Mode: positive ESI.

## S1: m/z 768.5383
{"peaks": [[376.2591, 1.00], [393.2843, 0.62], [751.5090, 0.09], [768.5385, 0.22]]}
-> No annotation. tR 44 s.

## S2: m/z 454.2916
{"peaks": [[155.0107, 0.05, "C3H8O5P+"], [216.0607, 0.02], [217.0176, 0.02], [282.2801, 0.07, "C18H36NO+ (loss of C3H9O6P)"], [313.2750, 0.87, "C19H37O3+ (loss of C2H8NO4P)"], [436.2826, 0.27, "C21H43NO6P+ (loss of H2O)"], [454.2931, 1.00, "C21H45NO7P+ precursor"]]}
-> Fragments are those of a lysophosphatidylethanolamine. Mass fits LPE 16:0, C21H44NO7P, as [M+H]+. tR 103 s.

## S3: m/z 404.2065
{"peaks": [[69.0364, 0.05], [93.0713, 0.04], [105.0709, 0.51, "C8H9+"], [119.0505, 0.06], [121.0655, 0.33, "C8H9O+"], [129.0538, 0.05, "C6H9O3+"], [147.0660, 0.07, "C6H11O4+"], [195.0421, 0.03], [267.1229, 0.17, "C14H19O5+ (loss of C8H11NO)"], [281.1005, 0.04], [369.1667, 0.04], [387.1794, 1.00, "C22H27O6+ (loss of NH3)"], [404.2118, 0.34, "C22H30NO6+ precursor"]]}
-> Likely formula C22H26O6 ([M+NH4]+, ion C22H30NO6+). tR 30 s.
Possible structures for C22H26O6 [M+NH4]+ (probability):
Cc1ccc(C2OC3COC(c4ccc(C)cc4)OC3C(C(O)CO)O2)cc1, p=0.47
Cc1cccc(C2OC3COC(c4cccc(C)c4)OC3C(C(O)CO)O2)c1, p=0.06
Cc1ccccc1C1OC2COC(c3ccccc3C)OC2C(C(O)CO)O1, p=0.05
Cc1ccc(C2OCC(C3OC(c4ccc(C)cc4)OC3C(O)CO)O2)cc1, p=0.04
something else, p=0.38

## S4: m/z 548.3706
{"peaks": [[86.0984, 0.01], [104.1085, 0.07], [125.0008, 0.01, "C2H6O4P+"], [162.9484, 0.01], [184.0735, 0.20, "C5H15NO4P+"], [258.1112, 0.01, "C8H21NO6P+"], [365.3065, 0.01, "C23H41O3+ (loss of C5H14NO4P)"], [433.2118, 0.01], [445.2079, 0.01], [447.2877, 0.01], [489.2387, 0.09], [492.2753, 0.02], [496.7556, 0.01], [530.3598, 0.10, "C28H53NO6P+ (loss of H2O)"], [546.6301, 0.02], [548.3707, 1.00, "C28H55NO7P+ precursor"]]}
-> Lipid: LPC 20:2 (C28H54NO7P, [M+H]+). tR 118 s.

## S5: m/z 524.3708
{"peaks": [[86.0982, 0.03], [104.1086, 0.11], [125.0003, 0.04, "C2H6O4P+"], [166.0633, 0.01], [184.0736, 0.46, "C5H15NO4P+"], [258.1103, 0.01], [341.3052, 0.03, "C21H41O3+ (loss of C5H14NO4P)"], [447.2855, 0.01], [506.3599, 0.18, "C26H53NO6P+ (loss of H2O)"], [522.7133, 0.02], [524.3716, 1.00, "C26H55NO7P+ precursor"]]}
-> Fragments are those of a lysophosphatidylcholine. Mass fits LPC 18:0, C26H54NO7P, as [M+H]+. The spectrum gives chain length, not branching or attachment site. tR 140 s.

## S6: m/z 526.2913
{"peaks": [[95.0911, 0.01], [119.0870, 0.02], [121.1062, 0.01], [129.0707, 0.02, "C10H9+"], [131.0938, 0.01], [145.1025, 0.01], [185.1294, 0.01], [198.0520, 0.02, "C5H13NO5P+"], [223.1481, 0.01], [311.2370, 0.01], [337.2863, 0.01], [354.2823, 0.02], [385.2732, 0.37, "C25H37O3+ (loss of C2H8NO4P)"], [467.1361, 0.01], [467.2769, 0.03], [508.2856, 0.17, "C27H43NO6P+ (loss of H2O)"], [526.2914, 1.00, "C27H45NO7P+ precursor"]]}
-> Fragments are those of a lysophosphatidylethanolamine. Mass fits LPE 22:6, C27H44NO7P, as [M+H]+. tR 75 s.

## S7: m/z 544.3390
{"peaks": [[86.0985, 0.01], [104.1087, 0.07], [125.0007, 0.02, "C2H6O4P+"], [166.0627, 0.01], [184.0739, 0.29, "C5H15NO4P+"], [258.1104, 0.01], [485.2549, 0.01], [526.3279, 0.10, "C28H49NO6P+ (loss of H2O)"], [542.6179, 0.01], [544.3390, 1.00, "C28H51NO7P+ precursor"]]}
-> The ion is C28H51NO7P+. Likely class: Glycerophospholipids. tR 80 s.

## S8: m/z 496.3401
{"peaks": [[86.0994, 0.05], [104.1092, 0.21], [125.0010, 0.07], [166.0629, 0.03, "C5H13NO3P+"], [184.0745, 0.78, "C5H15NO4P+"], [258.1106, 0.03, "C8H21NO6P+"], [313.2748, 0.07, "C19H37O3+ (loss of C5H14NO4P)"], [419.2560, 0.02, "C21H40O6P+ (loss of C3H11NO)"], [478.3301, 0.37, "C24H49NO6P+ (loss of H2O)"], [494.7727, 0.05], [496.3408, 1.00, "C24H51NO7P+ precursor"]]}
-> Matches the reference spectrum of LPC 16:0: C24H50NO7P, ion [M+H]+. (lysophosphatidylcholine). tR 95 s.

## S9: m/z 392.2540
{"peaks": [[57.0760, 0.06], [149.0293, 0.01], [195.0340, 0.03], [196.0394, 0.01], [197.0420, 0.01], [207.1105, 0.09], [224.1418, 0.07, "C13H20O3+•"], [224.1582, 0.02], [234.1241, 0.02], [290.1844, 0.03], [291.1743, 0.02], [308.1969, 0.41, "C16H26N3O3+ (loss of C5H8O)"], [318.1854, 0.04], [333.2066, 0.02, "C20H29O4+ (loss of CH5N3)"], [357.2502, 0.01], [374.2435, 0.36, "C21H32N3O3+ (loss of H2O)"], [392.2545, 1.00, "C21H34N3O4+ precursor"]]}
-> Likely formula C21H33N3O4 ([M+H]+, ion C21H34N3O4+). Likely class: Benzene and substituted derivatives. tR 47 s.
Possible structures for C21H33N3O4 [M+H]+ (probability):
CC(C)(C)C(=O)Nc1cc(NC(=O)C(C)(C)C)c(O)c(NC(=O)C(C)(C)C)c1 (in silico), p=0.04
CC(C)CC(=O)Nc1cc(NC(=O)CC(C)C)c(O)c(NC(=O)CC(C)C)c1 (in silico), p=0.04
CCCCC(=O)Nc1cc(NC(=O)CCCC)c(O)c(NC(=O)CCCC)c1 (in silico), p=0.03
something else, p=0.89

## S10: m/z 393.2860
{"peaks": [[209.1287, 0.05, "C11H17N2O2+ (loss of C10H20N2O)"], [218.1290, 0.02], [275.1756, 0.05, "C16H23N2O2+ (loss of C5H14N2O)"], [292.2020, 0.08, "C16H26N3O2+ (loss of C5H11NO)"], [293.1862, 0.09, "C16H25N2O3+ (loss of C5H12N2)"], [302.1865, 0.13, "C19H26O3+•"], [358.2489, 0.03], [375.0753, 0.04], [376.2601, 1.00, "C21H34N3O3+ (loss of NH3)"], [376.9170, 0.02], [377.0817, 0.16], [377.2551, 0.05, "C20H33N4O3+ (loss of CH4)"], [377.3770, 0.06], [393.2860, 0.08, "C21H37N4O3+ precursor"]]}
-> The ion is C21H37N4O3+. Likely class: Benzene and substituted derivatives. tR 32 s.

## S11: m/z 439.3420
{"peaks": [[59.0634, 0.08], [159.1201, 0.25], [173.1311, 0.26], [195.0303, 0.07], [214.9553, 0.15], [238.9964, 0.23], [338.2079, 0.37], [375.3284, 0.58, "C25H43O2+ (loss of CH2O2 + H2O)"], [385.3092, 0.39, "C26H41O2+ (loss of 3 H2O)"], [403.3193, 1.00, "C26H43O3+ (loss of 2 H2O)"], [421.3332, 0.97, "C26H45O4+ (loss of H2O)"], [439.3412, 0.67, "C26H47O5+ precursor"]]}
-> Level 4: C26H46O5 | [M+H]+. tR 58 s.

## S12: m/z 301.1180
{"peaks": [[122.0587, 0.03], [155.0719, 0.04], [156.9822, 0.04], [159.0917, 0.04], [161.0842, 0.04], [169.0810, 0.05], [180.9770, 0.03], [184.0971, 0.05], [197.0714, 0.06, "C12H9N2O+ (loss of C4H8O3)"], [199.1222, 0.08, "C13H15N2+ (loss of C3H2O4)"], [209.0699, 0.02], [210.0893, 0.06], [211.0858, 0.09, "C13H11N2O+ (loss of C3H6O3)"], [211.1021, 0.03], [212.0941, 0.07], [213.0991, 0.04], [219.0628, 0.05], [227.0780, 0.05], [227.1175, 0.32, "C14H15N2O+ (loss of C2H2O3)"], [238.0846, 0.03], [238.9898, 0.02], [239.0812, 0.09, "C14H11N2O2+ (loss of C2H6O2)"], [240.0901, 0.13, "C14H12N2O2+•"], [241.0003, 0.02], [241.0430, 0.05], [241.0976, 0.11, "C14H13N2O2+ (loss of C2H4O2)"], [255.1129, 1.00, "C15H15N2O2+ (loss of CH2O2)"], [256.1190, 0.09], [257.1280, 0.05, "C15H17N2O2+ (loss of CO2)"], [260.0735, 0.04], [283.1064, 0.14], [284.1099, 0.04], [284.1416, 0.02], [301.1172, 0.57, "C16H17N2O4+ precursor"]]}
-> The ion is C16H17N2O4+. tR 21 s.

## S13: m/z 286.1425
{"peaks": [[115.0553, 0.17, "C9H7+ (loss of C8H13NO3)"], [135.0448, 0.16, "C8H7O2+ (loss of C9H13NO)"], [143.0498, 0.12, "C10H7O+ (loss of C7H13NO2)"], [151.0991, 0.02], [159.0435, 0.02, "C10H7O2+ (loss of C7H13NO)"], [171.0443, 0.10, "C11H7O2+ (loss of C6H13NO)"], [173.0600, 0.04, "C11H9O2+ (loss of C6H11NO)"], [201.0549, 0.68, "C12H9O3+ (loss of C5H11N)"], [209.1181, 0.03], [251.1284, 0.02], [269.2106, 0.01], [286.1438, 1.00, "C17H20NO3+ precursor"]]}
-> [M+H]+ of Piperine (C17H19NO3); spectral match. O=C(C=CC=Cc1ccc2c(c1)OCO2)N1CCCCC1. Compound class: Alkaloids and derivatives. tR 39 s.

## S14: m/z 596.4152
{"peaks": [[137.0596, 0.27, "C8H9O2+"], [141.0168, 0.02], [161.0608, 0.03], [194.0641, 0.03], [203.0690, 0.02], [277.0750, 0.02], [402.0865, 0.03], [403.3574, 0.94, "C27H47O2+ (loss of C6H11NO6)"], [427.3657, 0.04], [468.3580, 0.08], [543.3657, 0.28, "C33H51O6+ (loss of 2 H2O + NH3)"], [579.3817, 0.02], [596.4172, 1.00, "C33H58NO8+ precursor"]]}
-> Likely formula C33H54O8 ([M+NH4]+, ion C33H58NO8+). tR 169 s.

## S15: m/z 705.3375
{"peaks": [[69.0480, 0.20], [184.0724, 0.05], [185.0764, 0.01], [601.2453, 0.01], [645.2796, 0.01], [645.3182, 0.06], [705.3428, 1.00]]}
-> Not annotated. tR 162 s.

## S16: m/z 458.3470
{"peaks": [[89.0618, 0.05], [121.0649, 0.11, "C8H9O+"], [121.0777, 0.02], [133.0849, 0.07], [165.0943, 0.08], [177.1158, 0.03], [209.1192, 0.04], [247.2062, 0.11, "C17H27O+"], [271.1463, 0.03], [291.2350, 0.10], [315.1818, 0.54, "C16H27O6+ (loss of C9H21N)"], [405.3324, 0.03], [441.3196, 1.00, "C25H45O6+ (loss of NH3)"], [458.3481, 0.71, "C25H48NO6+ precursor"]]}
-> Likely formula C25H44O6 ([M+NH4]+, ion C25H48NO6+). Likely class: Benzene and substituted derivatives. tR 92 s.
Possible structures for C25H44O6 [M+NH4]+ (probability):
CCCCCCC(C)(C)c1ccc(OCCOCCOCCOCCOCCO)cc1, p=0.50
CCCCCCCCCc1ccc(OCCOCCOCCOCCOCCO)cc1, p=0.06
CCC(C)CCC(CC)c1ccc(OCCOCCOCCOCCOCCO)cc1, p=0.04
CCCCCC(C)(CC)c1ccc(OCCOCCOCCOCCOCCO)cc1, p=0.04
something else, p=0.36

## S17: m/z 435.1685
{"peaks": [[83.0515, 0.03], [117.0117, 0.12], [135.0212, 0.03, "C4H8O3P+"], [147.0212, 0.09, "C5H8O3P+"], [159.0206, 0.04, "C6H8O3P+"], [165.0320, 0.22, "C5H10O4P+"], [183.0419, 0.32], [215.0851, 0.02], [229.0032, 0.74, "C5H11O6P2+"], [361.0971, 0.02], [379.1071, 0.14, "C15H25O7P2+ (loss of C4H8)"], [417.1594, 0.04, "C19H31O6P2+ (loss of H2O)"], [435.1705, 1.00, "C19H33O7P2+ precursor"]]}
-> Likely formula C19H32O7P2 ([M+H]+, ion C19H33O7P2+). Likely class: Benzene and substituted derivatives. tR 115 s.
Possible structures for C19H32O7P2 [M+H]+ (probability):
CC(C)(C)c1ccc(OP2OCC(CO)(COP(O)O)CO2)c(C(C)(C)C)c1 (in silico), p=0.20
something else, p=0.80

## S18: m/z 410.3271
{"peaks": [[135.1164, 0.03], [149.0239, 0.10, "C8H5O3+"], [161.1349, 0.03], [195.0374, 0.02], [215.1820, 0.03], [247.1705, 0.02], [261.1857, 0.02], [321.2556, 0.02], [339.2684, 0.10, "C24H35O+ (loss of H9NO3)"], [356.1418, 0.02], [357.2788, 1.00, "C24H37O2+ (loss of 2 H2O + NH3)"], [375.2892, 0.11, "C24H39O3+ (loss of H2O + NH3)"], [393.2289, 0.03], [393.3024, 0.03], [410.3266, 0.20, "C24H44NO4+ precursor"]]}
-> ChenoDeoxyCholic acid, CC(CCC(=O)O)C1CCC2C3C(O)CC4CC(O)CCC4(C)C3CCC12C or a close isomer (C24H40O4, [M+NH4]+). Likely class: Steroids and steroid derivatives. tR 40 s.
Possible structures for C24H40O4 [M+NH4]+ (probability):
Deoxycholic acid, CC(CCC(=O)O)C1CCC2C3CCC4CC(O)CCC4(C)C3CC(O)C12C, p=0.30
ChenoDeoxyCholic acid, CC(CCC(=O)O)C1CCC2C3C(O)CC4CC(O)CCC4(C)C3CCC12C, p=0.11
Hyodeoxycholic acid, CC(CCC(=O)O)C1CCC2C3CC(O)C4CC(O)CCC4(C)C3CCC12C, p=0.09
11beta,12beta-Dihydroxy-5beta-cholan-24-oic Acid, CC(CCC(=O)O)C1CCC2C3CCC4CCCCC4(C)C3C(O)C(O)C12C, p=0.05
CC(CCC(=O)O)C1CCC2C3CCC4CC(O)CCC4(C)C3C(O)CC12C, p=0.05
something else, p=0.40

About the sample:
Species named by the depositors: Homo sapiens/Rattus norvegicus
Sample: method: QTOF positive mode
Study: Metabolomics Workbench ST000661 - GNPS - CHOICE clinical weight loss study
